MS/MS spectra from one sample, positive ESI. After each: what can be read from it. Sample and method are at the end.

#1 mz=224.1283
• '224.1283': 100 "C12H18NO3+ precursor"
• '165.0548': 27 "C9H9O3+ loss of C3H9N"
• '206.1178': 9 "C12H16NO2+ loss of H2O"
• '121.0651': 9 "C8H9O+"
• '93.0705': 9 "C7H9+"
• '192.1019': 5 "C11H14NO2+ loss of CH4O"
• '58.0659': 3 "C3H8N+"
• '79.0550': 3 "C6H7+"
• '60.0815': 2 "C3H10N+"
• '178.1225': 2 "C11H16NO+ loss of CH2O2"
• '164.1070': 1 "C10H14NO+ loss of C2H4O2"
• '206.1540': 1
• '119.0496': 1 "C8H7O+"
• '124.0395': 1
• '196.0968': 1
• '221.7759': 1
Result: The ion is C12H18NO3+. Estimated probability 1.00. Retention time: 5.6 min.

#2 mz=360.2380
• '202.1439': 100 "C10H20NO3+"
• '184.1334': 73 "C10H18NO2+"
• '360.2384': 67 "C18H34NO6+ precursor"
• '270.1700': 18 "C14H24NO4+ loss of C4H10O2"
• '288.1805': 16 "C14H26NO5+ loss of C4H8O"
• '252.1594': 13
• '228.1597': 13 "C12H22NO3+"
• '166.1229': 12 "C10H16NO+"
• '226.1438': 10 "C12H20NO3+"
• '342.2274': 9 "C18H32NO5+ loss of H2O"
• '156.1020': 9 "C8H14NO2+"
• '234.1488': 8
• '174.1130': 7 "C8H16NO3+"
• '210.1489': 7 "C12H20NO2+"
• '324.2166': 6
• '211.1329': 5 "C12H19O3+"
• '208.1337': 5
• '244.1545': 5 "C12H22NO4+"
• '130.0866': 5 "C6H12NO2+"
• '306.2068': 4 "C18H28NO3+ loss of 3 H2O"
• '114.0554': 4
• '206.1540': 4
• '224.1645': 3
Result: Likely formula C18H33NO6 ([M+H]+, ion C18H34NO6+). Estimated probability 0.92. Retention time: 5.6 min.

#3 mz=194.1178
• '194.1177': 100 "C11H16NO2+ precursor"
• '135.0442': 16 "C8H7O2+ loss of C3H9N"
• '166.1227': 9 "C10H16NO+ loss of CO"
• '58.0659': 3 "C3H8N+"
• '176.1434': 1
• '166.0864': 1 "C9H12NO2+ loss of C2H4"
• '124.0760': 1 "C7H10NO+ loss of C4H6O"
• '148.1122': 1 "C10H14N+ loss of CH2O2"
• '171.0141': 1
• '176.1076': 1
Result: Likely formula C11H15NO2 ([M+H]+, ion C11H16NO2+). Estimated probability 0.79. Retention time: 5.6 min.
Chance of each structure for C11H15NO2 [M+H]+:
- 2-phenyl-2-(propylamino)acetic acid, CCCNC(C(=O)O)c1ccccc1 18%
- none of these 82%

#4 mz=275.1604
• '86.0971': 100 "C5H12N+"
• '146.1176': 91 "C7H16NO2+"
• '215.0820': 60
• '275.1613': 39 "C12H23N2O5+ precursor"
• '258.1338': 28 "C12H20NO5+ loss of NH3"
• '173.1172': 20 "C9H17O3+"
• '247.1081': 20
• '84.0451': 17 "C4H6NO+"
• '230.0806': 15
• '257.1273': 15 "C12H19NO5+•"
• '258.2367': 13
Result: Likely formula C12H22N2O5 ([M+H]+, ion C12H23N2O5+). Likely class: Carboxylic acids and derivatives. Estimated probability 0.93. Retention time: 5.7 min.
Chance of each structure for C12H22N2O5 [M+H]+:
- COC(=O)C(CC(C)C)NC(=O)CCC(N)C(=O)O (in silico) 23%
- none of these 77%

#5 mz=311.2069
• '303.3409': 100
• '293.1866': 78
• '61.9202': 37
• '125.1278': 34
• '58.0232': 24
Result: Unassigned. Retention time: 5.8 min.

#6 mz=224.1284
• '224.1282': 100 "C12H18NO3+ precursor"
• '165.0547': 26 "C9H9O3+ loss of C3H9N"
• '121.0651': 9 "C8H9O+"
• '93.0705': 9 "C7H9+"
• '206.1177': 4 "C12H16NO2+ loss of H2O"
• '58.0659': 3 "C3H8N+"
• '206.1540': 3
• '79.0548': 3 "C6H7+"
• '60.0815': 2 "C3H10N+"
• '178.1229': 1 "C11H16NO+ loss of CH2O2"
• '192.1386': 1
• '178.1589': 1
• '164.1071': 1
Result: The ion is C12H18NO3+. Estimated probability 1.00. Retention time: 5.8 min.

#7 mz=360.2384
• '360.2383': 100 "C18H34NO6+ precursor"
• '174.1127': 28 "C8H16NO3+"
• '288.1806': 27 "C14H26NO5+ loss of C4H8O"
• '202.1439': 22 "C10H20NO3+"
• '270.1700': 20 "C14H24NO4+ loss of C4H10O2"
• '184.1334': 15 "C10H18NO2+"
• '252.1592': 12
• '342.2274': 12 "C18H32NO5+ loss of H2O"
• '226.1440': 10 "C12H20NO3+"
• '130.0864': 9 "C6H12NO2+"
• '156.1020': 9 "C8H14NO2+"
• '136.0619': 8 "C4H10NO4+"
• '244.1548': 8 "C12H22NO4+"
• '234.1489': 8
• '88.0762': 5 "C4H10NO+"
• '206.1541': 4
• '324.2173': 4 "C18H30NO4+ loss of 2 H2O"
• '225.1487': 3 "C13H21O3+"
• '208.1336': 3
• '224.1645': 3 "C13H22NO2+"
• '306.2071': 3 "C18H28NO3+ loss of 3 H2O"
• '211.1331': 3 "C12H19O3+"
• '167.1066': 3 "C10H15O2+"
• '100.0760': 2 "C5H10NO+"
• '114.0555': 2 "C5H8NO2+"
• '183.1381': 2 "C11H19O2+"
• '303.3399': 2
• '99.0447': 2 "C5H7O2+"
• '166.1227': 2 "C10H16NO+"
• '196.1338': 2 "C11H18NO2+"
• '228.1595': 1 "C12H22NO3+"
• '210.1491': 1 "C12H20NO2+"
• '98.0607': 1 "C5H8NO+"
• '112.0759': 1 "C6H10NO+"
• '154.1228': 1 "C9H16NO+"
• '138.0916': 1 "C8H12NO+"
Result: Likely formula C18H33NO6 ([M+H]+, ion C18H34NO6+). Estimated probability 0.90. Retention time: 5.8 min.

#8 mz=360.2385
• '360.2384': 100 "C18H34NO6+ precursor"
• '174.1126': 78 "C8H16NO3+"
• '156.1021': 21 "C8H14NO2+"
• '288.1808': 13 "C14H26NO5+ loss of C4H8O"
• '130.0863': 8 "C6H12NO2+"
• '342.2281': 7 "C18H32NO5+ loss of H2O"
• '270.1706': 7 "C14H24NO4+ loss of C4H10O2"
• '88.0761': 6 "C4H10NO+"
• '244.1544': 6 "C12H22NO4+"
• '252.1596': 5
• '202.1437': 4 "C10H20NO3+"
• '303.3390': 3
• '100.0762': 3 "C5H10NO+"
• '324.2180': 3
• '138.0916': 3
• '226.1435': 2
Result: Likely formula C18H33NO6 ([M+H]+, ion C18H34NO6+). Estimated probability 0.86. Retention time: 5.9 min.

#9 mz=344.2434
• '344.2430': 100 "C18H34NO5+ precursor"
• '254.1751': 62 "C14H24NO3+ loss of C4H10O2"
• '272.1856': 21 "C14H26NO4+ loss of C4H8O"
• '303.3366': 18
• '236.1646': 17
• '140.1072': 17 "C8H14NO+"
• '326.2326': 14 "C18H32NO4+ loss of H2O"
• '212.1645': 12 "C12H22NO2+"
• '158.1177': 11 "C8H16NO2+"
• '308.2226': 10 "C18H30NO3+ loss of 2 H2O"
• '290.2114': 8 "C18H28NO2+ loss of 3 H2O"
• '218.1545': 6
• '184.1335': 5 "C10H18NO2+"
• '326.1757': 4
• '286.2014': 4 "C15H28NO4+ loss of C3H6O"
• '88.0764': 3 "C4H10NO+"
• '154.1224': 3 "C9H16NO+"
• '322.7765': 3
• '122.0967': 3 "C8H12N+"
• '241.1195': 3
• '264.1960': 3 "C16H26NO2+ loss of C2H8O3"
• '99.0103': 2
• '104.9734': 2
• '83.9106': 2
Result: The ion is C18H34NO5+. Estimated probability 1.00. Retention time: 6.0 min.

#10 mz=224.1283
• '224.1282': 100 "C12H18NO3+ precursor"
• '165.0547': 28 "C9H9O3+ loss of C3H9N"
• '93.0704': 9 "C7H9+"
• '121.0651': 7 "C8H9O+"
• '192.1019': 7 "C11H14NO2+ loss of CH4O"
• '206.1542': 6
• '58.0659': 4 "C3H8N+"
• '79.0549': 2 "C6H7+"
• '60.0816': 2 "C3H10N+"
• '206.1174': 2 "C12H16NO2+ loss of H2O"
• '164.0707': 2 "C9H10NO2+ loss of C3H8O"
• '178.1227': 1 "C11H16NO+ loss of CH2O2"
• '164.1074': 1
• '201.0700': 1
• '119.0497': 1
Result: The ion is C12H18NO3+. Estimated probability 1.00. Retention time: 6.0 min.

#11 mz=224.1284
• '224.1283': 100 "C12H18NO3+ precursor"
• '165.0549': 26 "C9H9O3+ loss of C3H9N"
• '93.0705': 10 "C7H9+"
• '121.0651': 9 "C8H9O+"
• '58.0660': 4 "C3H8N+"
• '79.0549': 3 "C6H7+"
• '60.0816': 2 "C3H10N+"
• '206.1543': 2
• '206.1176': 2 "C12H16NO2+ loss of H2O"
• '178.1230': 2 "C11H16NO+ loss of CH2O2"
• '168.0656': 2 "C8H10NO3+ loss of C4H8"
• '108.0447': 1 "C6H6NO+"
• '196.1329': 1 "C11H18NO2+ loss of CO"
• '201.0696': 1
• '124.0760': 1
• '91.0549': 1
Result: The ion is C12H18NO3+. Estimated probability 1.00. Retention time: 6.1 min.

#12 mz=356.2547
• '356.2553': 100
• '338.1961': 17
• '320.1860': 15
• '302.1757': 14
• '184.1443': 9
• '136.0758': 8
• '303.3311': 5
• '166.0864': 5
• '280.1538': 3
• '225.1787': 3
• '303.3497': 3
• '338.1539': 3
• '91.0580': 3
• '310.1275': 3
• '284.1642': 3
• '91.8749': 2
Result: Unknown. Retention time: 6.1 min.

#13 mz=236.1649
• '236.1646': 100 "C14H22NO2+ precursor"
• '218.1542': 42 "C14H20NO+ loss of H2O"
• '190.1592': 16 "C13H20N+ loss of CH2O2"
• '213.0119': 3
Result: Likely formula C14H21NO2 ([M+H]+, ion C14H22NO2+). Likely class: Pyridines and derivatives. Estimated probability 0.99. Retention time: 6.3 min.

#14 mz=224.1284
• '224.1283': 100 "C12H18NO3+ precursor"
• '165.0548': 31 "C9H9O3+ loss of C3H9N"
• '93.0705': 12 "C7H9+"
• '121.0651': 10 "C8H9O+"
• '206.1538': 4
• '206.1177': 4 "C12H16NO2+ loss of H2O"
• '58.0659': 4 "C3H8N+"
• '60.0815': 3 "C3H10N+"
• '79.0547': 3 "C6H7+"
• '220.0246': 2
• '178.1226': 1
Result: The ion is C12H18NO3+. Estimated probability 1.00. Retention time: 6.3 min.

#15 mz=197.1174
• '197.1173': 100 "C11H17O3+ precursor"
• '179.1067': 87 "C11H15O2+ loss of H2O"
• '135.1169': 35 "C10H15+ loss of CH2O3"
• '133.1013': 20 "C10H13+ loss of CH2O2 + H2O"
• '161.0962': 20 "C11H13O+ loss of 2 H2O"
• '107.0860': 17 "C8H11+ loss of C3H6O3"
• '93.0704': 5 "C7H9+"
• '151.1119': 4 "C10H15O+ loss of CH2O2"
Result: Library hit: Loliolide; C11H16O3; [M+H]+; CC1(C)CC(O)CC2(C)OC(=O)C=C12. Retention time: 6.4 min.

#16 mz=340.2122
• '340.2118': 100 "C18H30NO5+ precursor"
• '322.2014': 42 "C18H28NO4+ loss of H2O"
• '304.1908': 39 "C18H26NO3+ loss of 2 H2O"
• '150.0914': 4 "C9H12NO+"
• '166.0863': 4 "C9H12NO2+"
• '286.1801': 3 "C18H24NO2+ loss of 3 H2O"
• '164.0706': 1
• '136.0755': 1
• '138.0913': 1
Result: Likely formula C18H29NO5 ([M+H]+, ion C18H30NO5+). Estimated probability 0.95. Retention time: 6.4 min.

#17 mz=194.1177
• '194.1178': 100 "C11H16NO2+ precursor"
• '135.0443': 20 "C8H7O2+ loss of C3H9N"
• '176.1435': 8
• '166.1228': 8 "C10H16NO+ loss of CO"
• '148.1122': 5 "C10H14N+ loss of CH2O2"
• '58.0659': 5 "C3H8N+"
• '123.0682': 3 "C7H9NO+•"
• '171.0137': 2
• '176.0710': 1
• '176.1071': 1
• '166.0865': 1
• '106.0657': 1
Result: Likely formula C11H15NO2 ([M+H]+, ion C11H16NO2+). Estimated probability 0.95. Retention time: 6.4 min.
Chance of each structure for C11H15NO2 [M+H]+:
- 2-phenyl-2-(propylamino)acetic acid, CCCNC(C(=O)O)c1ccccc1 33%
- none of these 67%

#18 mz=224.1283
• '224.1283': 100 "C12H18NO3+ precursor"
• '165.0548': 29 "C9H9O3+ loss of C3H9N"
• '93.0705': 11 "C7H9+"
• '121.0651': 11 "C8H9O+"
• '58.0659': 3 "C3H8N+"
• '79.0549': 3 "C6H7+"
• '206.1542': 3
• '60.0816': 3 "C3H10N+"
• '70.0659': 2 "C4H8N+"
• '206.1179': 2 "C12H16NO2+ loss of H2O"
• '150.0915': 2 "C9H12NO+ loss of C3H6O2"
• '220.7891': 2
• '119.0498': 1
• '178.1226': 1
• '91.0550': 1
Result: The ion is C12H18NO3+. Estimated probability 1.00. Retention time: 6.5 min.

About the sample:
Listed for the study as a whole: Synechococcus, environmental samples
Instrument: Orbitrap QExactive HF
Preparation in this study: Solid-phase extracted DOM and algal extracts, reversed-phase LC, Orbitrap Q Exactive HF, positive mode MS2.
Study design: Interlaboratory comparison of LC-MS/MS analysis of marine dissolved organic matter and algal extracts. Samples include algal extract, a marine DOM mixture, and their mixtures at different ratios, with blanks and QC.
Material: algal extract
Data set: DOM Interlab-LCMS 2021 - lab15
Keywords: DOM, Interlab Study
